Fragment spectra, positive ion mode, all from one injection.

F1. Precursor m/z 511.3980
[ion 127.111: 100 (C8H15O+), ion 125.096: 77 (C8H13O+), ion 155.106: 43 (C9H15O2+), ion 109.101: 37 (C8H13+), ion 71.049: 33 (C4H7O+), ion 457.366: 29 (C30H49O3+), ion 147.116: 28 (C11H15+), ion 183.138: 27 (C11H19O2+), ion 439.356: 26 (C30H47O2+), ion 107.085: 25 (C8H11+), ion 201.163: 24 (C15H21+), ion 165.127: 23 (C11H17O+), ion 143.106: 22 (C8H15O2+), ion 135.117: 21 (C10H15+)]
What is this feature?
C30H55O6+; most likely C30H54O6 as [M+H]+. No structure assigned. Estimated probability 0.93. RT = 6.1 min

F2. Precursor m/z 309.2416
[ion 93.070: 100 (C7H9+), ion 81.070: 88 (C6H9+), ion 217.194: 76, ion 133.101: 75 (C10H13+), ion 121.101: 66, ion 67.054: 64 (C5H7+), ion 95.085: 64 (C7H11+), ion 119.085: 63 (C9H11+), ion 107.085: 57 (C8H11+), ion 105.070: 54 (C8H9+), ion 69.070: 51 (C5H9+), ion 147.116: 50 (C11H15+), ion 259.205: 46, ion 79.054: 43 (C6H7+)]
Best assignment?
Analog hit: FA 20:3 | [M+H]+ | delta +1.9793 | +O -CH2. Ion C19H33O3+, neutral C19H32O3. The formula is firmer than the structure. RT = 6.1 min

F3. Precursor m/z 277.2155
[ion 277.216: 100 (C18H29O2+ precursor), ion 81.070: 30 (C6H9+), ion 93.070: 30 (C7H9+), ion 217.194: 25 (C16H25+), ion 121.101: 24, ion 67.054: 23 (C5H7+), ion 147.116: 20 (C11H15+), ion 107.085: 20 (C8H11+), ion 140.034: 19, ion 95.085: 18 (C7H11+), ion 123.116: 18 (C9H15+), ion 207.137: 17 (C13H19O2+), ion 133.101: 16 (C10H13+), ion 135.116: 16 (C10H15+)]
Annotation?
Ion formula C18H29O2+; adduct and structure open. Class: Fatty Acyls. May be an in-source fragment. Estimated probability 1.00. RT = 6.1 min

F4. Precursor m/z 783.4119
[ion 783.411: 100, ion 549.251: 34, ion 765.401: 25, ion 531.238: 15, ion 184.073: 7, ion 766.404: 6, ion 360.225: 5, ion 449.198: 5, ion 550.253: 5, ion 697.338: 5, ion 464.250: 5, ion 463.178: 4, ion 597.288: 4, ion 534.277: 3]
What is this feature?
Unassigned. RT = 6.1 min

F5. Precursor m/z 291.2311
[ion 291.231: 100 (C19H31O2+ precursor), ion 217.195: 85 (C16H25+), ion 259.205: 53 (C18H27O+), ion 95.085: 47 (C7H11+), ion 93.070: 44 (C7H9+), ion 81.070: 43 (C6H9+), ion 133.101: 40 (C10H13+), ion 147.116: 36 (C11H15+), ion 119.085: 35 (C9H11+), ion 107.085: 35 (C8H11+), ion 105.070: 33 (C8H9+), ion 121.101: 31, ion 241.194: 27 (C18H25+), ion 67.054: 26 (C5H7+)]
What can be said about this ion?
Ion formula C19H31O2+; adduct and structure open. Estimated probability 1.00. RT = 6.1 min

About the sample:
Organism or sample type: Alternaria
Mass spectrometer: Q Exactive
Extract: ethyl acetate
Time: 3 weeks
Method: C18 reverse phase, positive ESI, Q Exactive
Material: fungal culture extract
Title: Chemical and Genetic Fungal Diversity
MassIVE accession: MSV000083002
